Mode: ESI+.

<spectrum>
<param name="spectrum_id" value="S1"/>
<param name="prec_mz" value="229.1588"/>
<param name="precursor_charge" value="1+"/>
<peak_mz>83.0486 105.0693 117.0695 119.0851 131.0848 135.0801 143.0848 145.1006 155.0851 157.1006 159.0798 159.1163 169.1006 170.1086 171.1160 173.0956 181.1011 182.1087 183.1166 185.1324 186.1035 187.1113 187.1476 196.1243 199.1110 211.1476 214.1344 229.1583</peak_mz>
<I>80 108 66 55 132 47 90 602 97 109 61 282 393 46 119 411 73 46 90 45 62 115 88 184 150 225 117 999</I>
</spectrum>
Ion formula C16H21O+; adduct and structure open. Confidence 1.00. Retention time: 656 s.
Peaks: 83.0486 C5H7O+; 105.0693 C8H9+; 117.0695 C9H9+; 119.0851 C9H11+; 131.0848 C10H11+; 135.0801 C9H11O+; 143.0848 C11H11+; 145.1006 C11H13+; 155.0851 C12H11+; 157.1006 C12H13+; 159.0798 C11H11O+; 159.1163 C12H15+; 169.1006 C13H13+; 171.1160 C13H15+; 173.0956 C12H13O+; 181.1011 C14H13+; 183.1166 C14H15+; 185.1324 C14H17+; 186.1035 C13H14O+•; 187.1113 C13H15O+; 187.1476 C14H19+; 196.1243 C15H16+•; 199.1110 C14H15O+; 211.1476 C16H19+; 214.1344 C15H18O+•; 229.1583 C16H21O+ (precursor)

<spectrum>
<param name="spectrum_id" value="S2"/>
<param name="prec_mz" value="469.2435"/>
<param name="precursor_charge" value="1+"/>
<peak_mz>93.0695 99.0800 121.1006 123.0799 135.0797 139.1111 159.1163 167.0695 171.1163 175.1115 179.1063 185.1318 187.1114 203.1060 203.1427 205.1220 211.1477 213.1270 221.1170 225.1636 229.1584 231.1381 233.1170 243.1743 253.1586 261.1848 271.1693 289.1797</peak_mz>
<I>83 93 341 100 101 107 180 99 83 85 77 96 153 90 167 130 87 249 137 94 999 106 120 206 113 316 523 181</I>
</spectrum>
Ion formula C24H37O9+; adduct and structure open. Confidence 0.98. Retention time: 656 s.
Peaks: 93.0695 C7H9+; 99.0800 C6H11O+; 121.1006 C9H13+; 123.0799 C8H11O+; 135.0797 C9H11O+; 139.1111 C9H15O+; 159.1163 C12H15+; 167.0695 C9H11O3+; 171.1163 C13H15+; 175.1115 C12H15O+; 179.1063 C11H15O2+; 185.1318 C14H17+; 187.1114 C13H15O+; 203.1060 C13H15O2+; 203.1427 C14H19O+; 205.1220 C13H17O2+; 211.1477 C16H19+; 213.1270 C15H17O+; 221.1170 C13H17O3+; 225.1636 C17H21+; 229.1584 C16H21O+; 233.1170 C14H17O3+

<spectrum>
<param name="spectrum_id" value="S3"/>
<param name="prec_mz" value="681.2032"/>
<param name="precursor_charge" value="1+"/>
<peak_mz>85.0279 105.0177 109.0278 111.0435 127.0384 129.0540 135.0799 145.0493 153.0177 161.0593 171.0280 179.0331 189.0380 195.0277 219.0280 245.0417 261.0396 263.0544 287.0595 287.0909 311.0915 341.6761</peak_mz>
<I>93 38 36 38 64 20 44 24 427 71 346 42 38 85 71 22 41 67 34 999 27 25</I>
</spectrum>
Ion formula C31H37O17+; adduct and structure open. Likely class: Flavonoids. Confidence 0.99. Retention time: 656 s.
Peaks: 85.0279 C4H5O2+; 127.0384 C6H7O3+; 135.0799 C9H11O+; 153.0177 C7H5O4+; 161.0593 C10H9O2+; 171.0280 C7H7O5+; 179.0331 C9H7O4+; 195.0277 C9H7O5+; 219.0280 C11H7O5+; 263.0544 C13H11O6+; 287.0909 C16H15O5+

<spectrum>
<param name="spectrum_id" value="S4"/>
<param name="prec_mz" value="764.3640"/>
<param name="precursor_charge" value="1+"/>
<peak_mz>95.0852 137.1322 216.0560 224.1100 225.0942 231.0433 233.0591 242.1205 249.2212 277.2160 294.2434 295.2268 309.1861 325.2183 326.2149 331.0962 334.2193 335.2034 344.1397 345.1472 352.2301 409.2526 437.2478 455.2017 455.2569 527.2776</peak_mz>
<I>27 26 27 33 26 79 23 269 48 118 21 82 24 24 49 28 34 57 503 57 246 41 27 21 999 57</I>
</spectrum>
No annotation. Retention time: 658 s.

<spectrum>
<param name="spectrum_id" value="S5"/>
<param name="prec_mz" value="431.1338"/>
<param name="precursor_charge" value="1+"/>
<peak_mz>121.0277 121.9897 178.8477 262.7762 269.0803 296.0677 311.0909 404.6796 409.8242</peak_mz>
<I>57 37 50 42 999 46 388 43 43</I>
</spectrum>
Ion formula C22H23O9+; adduct and structure open. Confidence 0.93. Retention time: 662 s.
Peaks: 121.0277 C7H5O2+; 269.0803 C16H13O4+; 311.0909 C18H15O5+

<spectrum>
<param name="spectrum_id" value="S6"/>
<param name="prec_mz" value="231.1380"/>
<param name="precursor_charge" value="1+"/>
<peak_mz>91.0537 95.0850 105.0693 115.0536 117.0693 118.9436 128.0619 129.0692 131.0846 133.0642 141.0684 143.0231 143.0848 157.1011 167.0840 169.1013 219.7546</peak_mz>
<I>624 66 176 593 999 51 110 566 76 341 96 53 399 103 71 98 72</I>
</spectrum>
Ion formula C15H19O2+; adduct and structure open. Confidence 1.00. Retention time: 664 s.
Peaks: 91.0537 C7H7+; 95.0850 C7H11+; 105.0693 C8H9+; 115.0536 C9H7+; 117.0693 C9H9+; 128.0619 C10H8+•; 129.0692 C10H9+; 131.0846 C10H11+; 133.0642 C9H9O+; 141.0684 C11H9+; 143.0848 C11H11+; 157.1011 C12H13+; 167.0840 C13H11+; 169.1013 C13H13+

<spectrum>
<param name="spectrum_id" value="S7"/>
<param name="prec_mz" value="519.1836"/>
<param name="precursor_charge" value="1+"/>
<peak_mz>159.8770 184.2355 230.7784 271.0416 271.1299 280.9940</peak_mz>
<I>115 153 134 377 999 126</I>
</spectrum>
Ion formula C24H32NaO11+; adduct and structure open. Confidence 0.92. Retention time: 664 s.
Peaks: 271.0416 C9H12NaO8+; 271.1299 C15H20NaO3+

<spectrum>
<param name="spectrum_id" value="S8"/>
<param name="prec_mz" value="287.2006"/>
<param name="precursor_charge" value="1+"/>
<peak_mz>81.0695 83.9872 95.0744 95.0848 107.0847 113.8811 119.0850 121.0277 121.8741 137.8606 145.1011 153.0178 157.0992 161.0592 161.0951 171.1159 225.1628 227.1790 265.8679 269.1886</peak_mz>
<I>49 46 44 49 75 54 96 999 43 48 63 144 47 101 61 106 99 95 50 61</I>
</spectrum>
Ion formula C19H27O2+; adduct and structure open. Confidence 1.00. Retention time: 665 s.
Chance of each structure for C19H26O2 [M+H]+: heptadeca-8,15-dien-11,13-diynyl acetate, CC=CC#CC#CCC=CCCCCCCCOC(C)=O: 0.30; something else: 0.70
Peaks: 81.0695 C6H9+; 95.0848 C7H11+; 107.0847 C8H11+; 119.0850 C9H11+; 121.0277 C7H5O2+; 145.1011 C11H13+; 161.0592 C10H9O2+; 161.0951 C11H13O+; 171.1159 C13H15+; 225.1628 C17H21+; 227.1790 C17H23+; 269.1886 C19H25O+

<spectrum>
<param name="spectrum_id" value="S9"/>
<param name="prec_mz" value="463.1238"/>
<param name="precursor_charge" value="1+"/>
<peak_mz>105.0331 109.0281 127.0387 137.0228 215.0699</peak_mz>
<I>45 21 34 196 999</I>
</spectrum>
Ion formula C22H23O11+; adduct and structure open. Likely class: Benzene and substituted derivatives. Confidence 0.99. Retention time: 665 s.
Peaks: 105.0331 C7H5O+; 137.0228 C7H5O3+; 215.0699 C13H11O3+

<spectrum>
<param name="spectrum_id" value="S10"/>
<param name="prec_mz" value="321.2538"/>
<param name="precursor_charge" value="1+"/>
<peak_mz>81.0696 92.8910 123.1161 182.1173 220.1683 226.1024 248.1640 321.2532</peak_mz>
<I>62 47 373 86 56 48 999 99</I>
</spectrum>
C19H33N2O2+; most likely C19H32N2O2 as [M+H]+. No structure assigned. Confidence 0.99. Retention time: 667 s.
Peaks: 81.0696 C6H9+; 123.1161 C9H15+; 182.1173 C10H16NO2+; 220.1683 C14H22NO+; 248.1640 C15H22NO2+; 321.2532 C19H33N2O2+ (precursor)

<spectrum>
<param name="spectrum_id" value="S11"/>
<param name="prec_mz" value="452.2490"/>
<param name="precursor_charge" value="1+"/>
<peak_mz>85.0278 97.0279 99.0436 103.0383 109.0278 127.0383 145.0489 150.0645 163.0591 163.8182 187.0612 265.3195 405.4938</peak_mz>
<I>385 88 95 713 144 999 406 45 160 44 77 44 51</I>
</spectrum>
C20H38NO10+; most likely C20H34O10 as [M+NH4]+. No structure assigned. Likely class: Saccharolipids. Confidence 0.98. Retention time: 671 s.
Chance of each structure for C20H34O10 [M+NH4]+: C=CC(CCCCC)OC1OC(COC(=O)CC(C)(O)CC(=O)O)C(O)C(O)C1O (in silico): 0.16; something else: 0.84
Peaks: 85.0278 C4H5O2+; 97.0279 C5H5O2+; 99.0436 C5H7O2+; 103.0383 C4H7O3+; 109.0278 C6H5O2+; 127.0383 C6H7O3+; 145.0489 C6H9O4+; 163.0591 C6H11O5+

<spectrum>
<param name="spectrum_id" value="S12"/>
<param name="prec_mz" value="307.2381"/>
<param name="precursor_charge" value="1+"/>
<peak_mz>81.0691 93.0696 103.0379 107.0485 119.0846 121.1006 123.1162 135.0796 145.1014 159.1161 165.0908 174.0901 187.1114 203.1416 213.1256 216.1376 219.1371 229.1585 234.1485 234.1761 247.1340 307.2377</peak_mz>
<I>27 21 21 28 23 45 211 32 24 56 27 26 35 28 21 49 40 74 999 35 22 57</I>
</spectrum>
Ion formula C18H31N2O2+; adduct and structure open. Confidence 0.99. Retention time: 673 s.
Chance of each structure for C18H30N2O2 [M+H]+: CC1CCC2C(=O)N(C3CC(C)(C)NC(C)(C)C3)C(=O)C2C1: 0.22; CC1CCCc2c1c(O)n(C1CC(C)(C)NC(C)(C)C1)c2O: 0.06; something else: 0.72
Peaks: 121.1006 C9H13+; 123.1162 C9H15+; 159.1161 C12H15+; 229.1585 C16H21O+; 234.1485 C14H20NO2+; 307.2377 C18H31N2O2+ (precursor)

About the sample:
Source: Sorghum bicolor
Acquired on: Orbitrap Fusion
Preparation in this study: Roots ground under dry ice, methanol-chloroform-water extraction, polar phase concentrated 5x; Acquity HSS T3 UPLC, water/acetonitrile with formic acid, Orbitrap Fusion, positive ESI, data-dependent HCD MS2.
This injection: method: HSS T3 reversed-phase LC, positive ESI, Orbitrap Fusion; material: root; strain: accession PI56
Title: Sorghum Root Metabolomics
MassIVE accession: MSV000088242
